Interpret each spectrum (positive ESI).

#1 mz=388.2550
70.0657:36 72.0814:19 74.0605:6 79.0547:5[C6H7+] 84.0448:15 84.0812:34 86.0968:34 89.0601:100[C4H9O2+] 104.1071:7 110.0715:11 120.0808:11 129.1022:18 133.0859:52[C6H13O3+] 137.0458:6[C4H9O5+] 177.1120:21[C8H17O4+] 184.0730:8 371.2267:40 372.2296:6
What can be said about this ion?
Ion formula C16H38NO9+; adduct and structure open. Class: Organooxygen compounds. (p = 0.99). Observed at 2.2 min.

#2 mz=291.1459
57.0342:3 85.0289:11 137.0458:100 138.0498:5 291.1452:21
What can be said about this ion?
No confident match or formula. Observed at 2.2 min.

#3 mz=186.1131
55.0550:5[C4H7+] 55.9351:5 69.0704:13[C5H9+] 70.0293:13[C3H4NO+] 72.0449:14[C3H6NO+] 79.0548:7[C6H7+] 80.0500:6[C5H6N+] 81.0703:5[C6H9+] 84.0448:10[C4H6NO+] 84.0812:21[C5H10N+] 84.9601:12 86.0969:9[C5H12N+] 95.0859:5[C7H11+ (loss of C2H5NO3)] 112.1122:5[C7H14N+ (loss of C2H2O3)] 122.0965:13[C8H12N+ (loss of CH2O2 + H2O)] 140.1069:100[C8H14NO+ (loss of CH2O2)] 141.1104:8 186.1124:59[C9H16NO3+ (precursor)]
Identity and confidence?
Ion formula C9H16NO3+; adduct and structure open. (p = 1.00). Observed at 2.2 min.

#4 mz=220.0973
68.0500:7[C4H6N+] 72.0449:7[C3H6NO+] 79.0547:16[C6H7+] 91.0546:20[C7H7+] 103.0545:18[C8H7+] 105.0701:93[C8H9+] 106.0732:8 107.0494:19[C7H7O+] 120.0809:14[C8H10N+] 129.0699:18[C10H9+ (loss of C2H5NO3)] 130.0651:14[C9H8N+ (loss of C3H6O3)] 131.0491:9[C9H7O+ (loss of C3H7NO2)] 136.9309:7 146.0963:16[C10H12N+ (loss of C2H2O3)] 156.0809:19[C11H10N+ (loss of CH2O2 + H2O)] 174.0913:87[C11H12NO+ (loss of CH2O2)] 175.0953:10 220.0965:100[C12H14NO3+ (precursor)]
What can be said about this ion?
Ion formula C12H14NO3+; adduct and structure open. Class: Carboxylic acids and derivatives. (p = 0.99). Observed at 2.3 min.

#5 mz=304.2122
55.0550:5[C4H7+] 60.0815:10[C3H10N+] 85.0289:100[C4H5O2+] 86.0322:4 103.0393:3 113.0599:18[C6H9O2+] 125.0963:4 145.0496:5[C6H9O4+] 165.0883:8 195.0988:5 304.2114:53[C15H30NO5+ (precursor)]
Identity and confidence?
Level 3: CAR 8:0;O | C15H29NO5 | [M+H]+. The places of the oxygens and of any double bond are not determined. Observed at 2.3 min.

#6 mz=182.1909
55.0550:12[C4H7+] 56.9429:5 72.9377:6 81.0704:2[C6H9+] 83.0860:23[C6H11+ (loss of C6H13N)] 93.0702:3[C7H9+ (loss of C5H15N)] 95.0496:2 95.0858:2[C7H11+ (loss of C5H13N)] 97.9691:3 100.1124:20[C6H14N+ (loss of C6H10)] 109.1014:1[C8H13+ (loss of C4H11N)] 113.9639:15 123.0440:1 137.0960:2 141.9586:6 159.9693:2 165.0908:2 182.1903:100[C12H24N+ (precursor)]
Annotation?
Ion formula C12H24N+; adduct and structure open. Class: Organonitrogen compounds. (p = 1.00). Observed at 2.3 min.

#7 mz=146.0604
72.0813:5 84.0449:5 84.0813:4 91.0546:20[C7H7+ (loss of C2HNO)] 105.0701:5 117.0700:5 118.0653:100[C8H8N+ (loss of CO)] 119.0686:9 119.0858:4 121.9662:5 122.0193:25 123.9645:4 124.0151:7 146.0600:30[C9H8NO+ (precursor)]
Which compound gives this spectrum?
Ion formula C9H8NO+; adduct and structure open. Class: Indoles and derivatives. (p = 1.00). Observed at 2.3 min.

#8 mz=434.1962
58.9957:13[C2H3S+] 67.0549:20[C5H7+] 71.0861:14[C5H11+] 76.0221:71[C2H6NS+] 84.0449:25[C4H6NO+] 86.0969:12[C5H12N+] 89.0060:11[C3H5OS+] 99.0808:13[C6H11O+] 109.1014:17[C8H13+] 116.0167:14[C4H6NOS+] 127.1118:30[C8H15O+] 159.0838:100[C8H15OS+] 162.0218:27 179.0485:40[C5H11N2O3S+] 202.1259:17[C10H20NOS+] 287.1421:92[C13H23N2O3S+] 305.1523:15[C13H25N2O4S+] 359.1637:17[C16H27N2O5S+ (loss of C2H5NO2)]
Annotation?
Ion C18H32N3O7S+, likely [M+H]+ of C18H31N3O7S; structure open. Class: Carboxylic acids and derivatives. (p = 0.96). Observed at 2.3 min.
Structure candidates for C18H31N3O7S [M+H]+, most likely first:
- CCCCCC(=O)CCSCC(NC(=O)CCC(N)C(=O)O)C(=O)NCC(=O)O (in silico): 0.21
- other: 0.79

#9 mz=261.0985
54.0346:4[C3H4N+] 67.0549:3 69.0453:4[C3H5N2+] 79.0547:9[C6H7+] 81.0704:5 85.0289:3 91.0546:100[C7H7+] 92.0580:7 95.0496:4[C6H7O+] 105.0337:4 107.0494:20[C7H7O+] 118.0652:7[C8H8N+] 119.0734:3 137.0456:4 147.0675:4[C7H7N4+] 148.0757:9[C9H10NO+] 215.1048:3 261.0972:22[C12H13N4O3+ (precursor)]
Identity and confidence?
C12H12N4O3, [M+H]+: Benznidazole or an isomer (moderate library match). O=C(Cn1ccnc1[N+](=O)[O-])NCc1ccccc1. (Organic 1,3-dipolar compounds / Allyl-type 1,3-dipolar organic compounds). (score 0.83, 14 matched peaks). Observed at 2.4 min.

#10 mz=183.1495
55.0550:3 57.0706:18[C4H9+] 72.0813:100[C4H10N+] 72.9377:4 73.0846:4 100.0760:18[C5H10NO+ (loss of C5H9N)] 113.9638:11 141.9586:4 156.1382:8[C9H18NO+ (loss of HCN)]
Best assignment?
Ion formula C10H19N2O+; adduct and structure open. (p = 1.00). Observed at 2.4 min.

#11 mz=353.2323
55.0550:76[C4H7+] 67.0549:21[C5H7+] 69.0705:17[C5H9+] 71.0861:21[C5H11+] 79.0547:20[C6H7+] 81.0704:18[C6H9+] 83.0496:50[C5H7O+] 91.0546:34[C7H7+] 93.0702:29[C7H9+] 101.0600:94[C5H9O2+] 105.0702:18[C8H9+] 111.0443:100[C6H7O2+] 119.0856:22[C9H11+] 129.0547:32[C6H9O3+] 181.0860:28[C10H13O3+] 189.1640:22[C14H21+] 317.2105:38[C20H29O3+ (loss of 2 H2O)] 353.2299:18[C20H33O5+ (precursor)]
Identity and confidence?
Ion formula C20H33O5+; adduct and structure open. (p = 1.00). Observed at 2.4 min.

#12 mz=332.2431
55.0550:3 57.0342:3 60.0815:9[C3H10N+] 67.0548:7[C5H7+] 69.0705:8[C5H9+] 79.0548:5[C6H7+] 81.0704:6[C6H9+] 85.0289:97[C4H5O2+] 86.0322:3 91.0546:5[C7H7+] 93.0702:5[C7H9+] 95.0859:4 105.0701:4 137.0457:100[C4H9O5+] 138.0498:5 145.0496:4[C6H9O4+] 332.2429:50[C17H34NO5+ (precursor)]
Annotation?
[M+H]+ of CAR 10:0;O, C17H33NO5 (rule-based lipid annotation). Observed at 2.4 min.

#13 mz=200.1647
55.0550:15[C4H7+] 55.9352:14 67.0549:48[C5H7+] 69.0705:31[C5H9+] 71.0498:20[C4H7O+] 79.0548:12[C6H7+] 81.0704:100[C6H9+] 85.0653:35[C5H9O+] 91.0546:15[C7H7+] 95.0859:95[C7H11+] 105.0702:11[C8H9+ (loss of C3H13NO2)] 119.0856:12[C9H11+ (loss of C2H11NO2)] 121.1012:11[C9H13+ (loss of C2H9NO2)] 128.9509:29 147.1168:30[C11H15+ (loss of 2 H2O + NH3)] 158.9612:11 165.1274:26[C11H17O+ (loss of H2O + NH3)] 183.1378:17[C11H19O2+ (loss of NH3)]
Identity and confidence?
Ion formula C11H22NO2+; adduct and structure open. (p = 0.96). Observed at 2.4 min.

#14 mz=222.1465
56.9655:22 67.0548:18[C5H7+] 69.0704:15[C5H9+] 79.0548:23[C6H7+] 81.0704:22[C6H9+] 91.0546:34[C7H7+] 93.0703:23[C7H9+] 95.0495:17[C6H7O+] 95.0860:13[C7H11+] 105.0701:19[C8H9+] 107.0493:13[C7H7O+] 107.0858:13[C8H11+] 117.0701:13[C9H9+] 119.0856:17[C9H11+] 121.0647:12[C8H9O+] 177.9901:16 200.9721:14 222.1462:100[C11H21NNaO2+ (precursor)]
Annotation?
Ion formula C11H21NNaO2+; adduct and structure open. This ion alone may not settle the call. (p = 0.94). Observed at 2.5 min.

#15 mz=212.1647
55.0550:59[C4H7+] 57.0706:60[C4H9+] 67.0549:74[C5H7+] 69.0705:86[C5H9+] 79.0548:59[C6H7+] 81.0340:39 81.0704:99[C6H9+] 83.0496:37[C5H7O+] 83.0860:72[C6H11+] 91.0547:49[C7H7+] 93.0703:77[C7H9+] 95.0496:32 95.0859:77[C7H11+] 97.0651:39[C6H9O+] 107.0858:60[C8H11+] 149.1325:52[C11H17+ (loss of CH5NO2)] 166.1591:49[C11H20N+ (loss of CH2O2)] 212.1641:100[C12H22NO2+ (precursor)]
Annotation?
Level 3: related to the [M+H-H2O]+ ion of Dodecanedioic acid, O=C(O)CCCCCCCCCCC(=O)O, with +HN -O (-0.9840 Da). That gives C12H22NO2+. The scaffold is a hypothesis. Observed at 2.5 min.

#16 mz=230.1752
55.0550:37[C4H7+] 57.0342:24[C3H5O+] 67.0548:78[C5H7+] 69.0705:49[C5H9+] 70.0658:24[C4H8N+] 79.0547:34[C6H7+] 81.0704:54[C6H9+] 83.0859:35[C6H11+] 91.0546:43[C7H7+] 93.0703:34[C7H9+] 95.0859:41[C7H11+] 105.0701:28[C8H9+] 107.0858:21[C8H11+] 109.1014:54[C8H13+] 119.0856:22[C9H11+] 129.0698:28 166.1591:22[C11H20N+ (loss of CH2O2 + H2O)] 212.1644:100[C12H22NO2+ (loss of H2O)]
What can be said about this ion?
Ion formula C12H24NO3+; adduct and structure open. (p = 0.99). Observed at 2.5 min.

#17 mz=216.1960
55.0550:96[C4H7+] 57.0706:43[C4H9+] 67.0549:52[C5H7+] 69.0705:85[C5H9+] 79.0548:34[C6H7+] 81.0704:79[C6H9+] 83.0860:89[C6H11+] 91.0547:37[C7H7+] 93.0703:48[C7H9+] 95.0859:66[C7H11+] 97.1016:57[C7H13+] 105.0702:36[C8H9+] 107.0858:59[C8H11+] 121.1013:44[C9H13+ (loss of C3H13NO2)] 163.1480:100[C12H19+ (loss of 2 H2O + NH3)] 181.1586:66[C12H21O+ (loss of H2O + NH3)] 198.1851:35[C12H24NO+ (loss of H2O)] 199.0452:47
Identity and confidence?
Ion formula C12H26NO2+; adduct and structure open. (p = 1.00). Observed at 2.5 min.

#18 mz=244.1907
55.0549:13[C4H7+] 57.0706:8[C4H9+] 67.0548:11[C5H7+] 69.0705:12[C5H9+] 79.0547:8[C6H7+] 81.0703:21[C6H9+] 83.0860:16[C6H11+] 91.0545:5[C7H7+] 93.0702:9[C7H9+] 95.0858:16[C7H11+] 97.1015:11[C7H13+] 107.0858:11[C8H11+] 121.1011:9[C9H13+] 163.1479:12[C12H19+ (loss of CH7NO3)] 180.1745:18[C12H22N+ (loss of CH2O2 + H2O)] 208.1693:8[C13H22NO+ (loss of 2 H2O)] 226.1799:100[C13H24NO2+ (loss of H2O)] 227.1834:16
Best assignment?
Ion C13H26NO3+, likely [M+H]+ of C13H25NO3; structure open. Class: Fatty Acyls. (p = 0.96). Observed at 2.5 min.
Structure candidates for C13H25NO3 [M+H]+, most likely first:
- 13-amino-13-oxotridecanoic acid, NC(=O)CCCCCCCCCCCC(=O)O (in silico): 0.21
- other: 0.79

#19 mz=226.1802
55.0550:43[C4H7+] 56.9655:32 57.0706:27[C4H9+] 67.0548:38[C5H7+] 69.0704:34[C5H9+] 81.0704:59[C6H9+] 83.0860:42[C6H11+] 93.0702:25[C7H9+] 95.0858:40[C7H11+] 97.1015:23[C7H13+] 107.0858:27[C8H11+] 121.1012:23[C9H13+] 163.1479:23[C12H19+ (loss of CH5NO2)] 176.0958:35 180.1745:46[C12H22N+ (loss of CH2O2)] 185.1009:33 194.1062:26 226.1799:100[C13H24NO2+ (precursor)]
What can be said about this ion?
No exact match. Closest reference: FA 13:1;O2 ([M+H-H2O]+ 227.1642), shifted by -0.9840 (+HN -O). That gives C13H24NO2+. The scaffold is a hypothesis. Possibly an in-source product of scan 18. Observed at 2.5 min.

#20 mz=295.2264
55.0186:21[C3H3O+] 55.0550:38[C4H7+] 67.0548:60[C5H7+] 69.0705:27[C5H9+] 71.0861:34[C5H11+] 79.0547:34[C6H7+] 81.0704:55[C6H9+] 83.0860:23[C6H11+] 91.0546:28[C7H7+] 93.0703:42[C7H9+] 95.0859:37[C7H11+] 99.0808:21[C6H11O+] 105.0702:20[C8H9+] 107.0857:25[C8H11+] 151.1116:24[C10H15O+] 277.2157:100[C18H29O2+ (loss of H2O)] 278.2190:20 295.2260:51[C18H31O3+ (precursor)]
What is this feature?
Ion formula C18H31O3+; adduct and structure open. (p = 1.00). Observed at 2.5 min.

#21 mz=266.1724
55.0550:22[C4H7+] 67.0549:39[C5H7+] 69.0705:21[C5H9+] 79.0548:30[C6H7+] 81.0340:18[C5H5O+] 81.0704:43[C6H9+] 83.0496:14[C5H7O+] 91.0546:26[C7H7+] 93.0703:31[C7H9+] 95.0495:17[C6H7O+] 95.0859:31[C7H11+] 105.0702:24[C8H9+] 107.0493:14[C7H7O+] 107.0857:16[C8H11+] 119.0858:14[C9H11+] 121.1013:14[C9H13+] 245.0467:21 266.1723:100[C13H25NNaO3+ (precursor)]
Which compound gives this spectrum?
Ion formula C13H25NNaO3+; adduct and structure open. This ion alone may not settle the call. (p = 0.98). Observed at 2.5 min.

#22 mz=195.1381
67.0548:68[C5H7+] 69.0705:29[C5H9+] 79.0547:68[C6H7+] 81.0340:61[C5H5O+] 81.0704:100[C6H9+] 91.0546:45[C7H7+] 93.0703:70[C7H9+] 95.0859:51[C7H11+] 105.0701:30[C8H9+ (loss of C4H10O2)] 107.0494:29[C7H7O+ (loss of C5H12O)] 107.0858:41[C8H11+ (loss of C4H8O2)] 113.9638:40 133.1012:37[C10H13+ (loss of C2H6O2)] 135.0440:87 135.0804:26[C9H11O+ (loss of C3H8O)] 135.1168:36[C10H15+ (loss of C2H4O2)] 162.0547:82 195.1376:32[C12H19O2+ (precursor)]
Identity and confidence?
Ion formula C12H19O2+; adduct and structure open. (p = 1.00). Observed at 2.6 min.

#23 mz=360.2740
55.0550:5[C4H7+] 60.0815:8[C3H10N+] 67.0548:5[C5H7+] 69.0454:4 79.0547:6[C6H7+] 81.0704:6[C6H9+] 85.0289:90[C4H5O2+] 91.0546:6[C7H7+] 93.0703:7[C7H9+] 95.0860:4[C7H11+] 105.0702:6[C8H9+] 107.0858:4 119.0856:4[C9H11+] 177.0882:100 178.0923:7 207.0988:49 283.1509:8 360.2739:47[C19H38NO5+ (precursor)]
What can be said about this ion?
[M+H]+ of CAR 12:0;O, C19H37NO5 (rule-based lipid annotation). Observed at 2.6 min.

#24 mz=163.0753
67.0549:8[C5H7+ (loss of C5H4O2)] 79.0547:13[C6H7+ (loss of C4H4O2)] 80.9456:11 81.0704:8[C6H9+ (loss of C4H2O2)] 91.0546:19[C7H7+ (loss of C3H4O2)] 93.0702:12[C7H9+ (loss of C3H2O2)] 95.0495:7[C6H7O+ (loss of C4H4O)] 105.0338:100[C7H5O+ (loss of C3H6O)] 105.0701:15[C8H9+ (loss of C2H2O2)] 106.0370:7 107.0493:8[C7H7O+ (loss of C3H4O)] 107.0857:8[C8H11+ (loss of C2O2)] 117.0700:14[C9H9+ (loss of CH2O2)] 119.0856:12[C9H11+ (loss of CO2)] 135.0806:7[C9H11O+ (loss of CO)] 139.9821:24 140.0298:7 163.0751:32[C10H11O2+ (precursor)]
Which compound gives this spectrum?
Ion formula C10H11O2+; adduct and structure open. (p = 1.00). Observed at 2.6 min.

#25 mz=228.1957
55.0550:35[C4H7+] 67.0549:57[C5H7+] 69.0705:27[C5H9+] 79.0547:12[C6H7+] 81.0704:56[C6H9+] 83.0860:36[C6H11+] 91.0547:10[C7H7+] 93.0703:16[C7H9+] 95.0859:100[C7H11+] 97.1015:23[C7H13+] 107.0858:10[C8H11+] 109.1014:55[C8H13+] 119.0857:13[C9H11+] 133.1012:15[C10H13+ (loss of C3H13NO2)] 175.1481:44[C13H19+ (loss of 2 H2O + NH3)] 193.1587:23[C13H21O+ (loss of H2O + NH3)] 211.1688:11[C13H23O2+ (loss of NH3)] 228.1956:14[C13H26NO2+ (precursor)]
Which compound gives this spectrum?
Ion formula C13H26NO2+; adduct and structure open. (p = 0.99). Observed at 2.6 min.

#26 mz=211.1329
55.0550:24[C4H7+] 57.0706:100[C4H9+] 67.0548:28[C5H7+] 69.0705:15[C5H9+] 79.0548:21[C6H7+] 81.0340:50[C5H5O+] 81.0704:34[C6H9+] 83.0496:25[C5H7O+] 83.0860:25[C6H11+] 91.0546:21[C7H7+] 93.0703:21[C7H9+] 95.0495:21[C6H7O+] 95.0859:23[C7H11+] 105.0701:17[C8H9+] 119.0857:13[C9H11+ (loss of C3H8O3)] 155.0160:13 193.1223:33[C12H17O2+ (loss of H2O)] 211.1327:18[C12H19O3+ (precursor)]
What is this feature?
Ion formula C12H19O3+; adduct and structure open. (p = 1.00). Observed at 2.6 min.
Structure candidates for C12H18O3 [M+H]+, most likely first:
- 2-furan-octanoic acid, O=C(O)CCCCCCCc1ccco1: 0.26
- other: 0.74

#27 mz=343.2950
57.0706:10[C4H9+] 67.0548:4[C5H7+] 71.0861:5[C5H11+] 79.0548:3 81.0704:5[C6H9+] 85.0288:3 85.1016:4[C6H13+] 91.0546:4 95.0859:7[C7H11+] 109.1014:4[C8H13+] 183.1744:3[C12H23O+] 240.2318:100[C15H30NO+] 241.2353:16
What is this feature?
Formula C19H38N2O3, ion [M+H]+. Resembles Lauramidopropyl betaine (CCCCCCCCCCCC(=O)NCCC[N+](C)(C)CC(=O)[O-]) but not peak for peak; possibly an isomer. Branching and double-bond position are not determined by this spectrum. (Carboxylic acids and derivatives). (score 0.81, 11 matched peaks). Observed at 2.6 min.

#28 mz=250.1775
57.0706:10[C4H9+] 59.0499:48[C3H7O+] 67.0548:17[C5H7+] 69.0705:8[C5H9+] 79.0547:14[C6H7+] 81.0704:18[C6H9+] 91.0546:12[C7H7+] 93.0703:14[C7H9+] 95.0494:8[C6H7O+] 95.0857:14[C7H11+] 105.0702:11[C8H9+] 107.0493:7[C7H7O+] 107.0858:8[C8H11+] 109.0650:8[C7H9O+] 109.1015:7[C8H13+] 119.0854:7[C9H11+] 233.1540:8 250.1773:100[C13H25NNaO2+ (precursor)]
What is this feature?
Ion formula C13H25NNaO2+; adduct and structure open. This ion alone may not settle the call. (p = 0.97). Observed at 2.6 min.

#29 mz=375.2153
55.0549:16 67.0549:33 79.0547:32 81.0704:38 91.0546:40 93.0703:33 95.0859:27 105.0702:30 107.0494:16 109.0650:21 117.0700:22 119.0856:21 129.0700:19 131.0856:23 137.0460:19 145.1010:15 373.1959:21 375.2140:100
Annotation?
No annotation. Observed at 2.6 min.

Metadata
Species: Mus musculus
Instrument: Q Exactive
Material: heart slices
Extract: methanol-water (1:1)
Method: C8 column, positive mode, Q Exactive
Treatment: carnitine
Latitude and longitude as deposited: 35.19 N, 97.44 W
Study: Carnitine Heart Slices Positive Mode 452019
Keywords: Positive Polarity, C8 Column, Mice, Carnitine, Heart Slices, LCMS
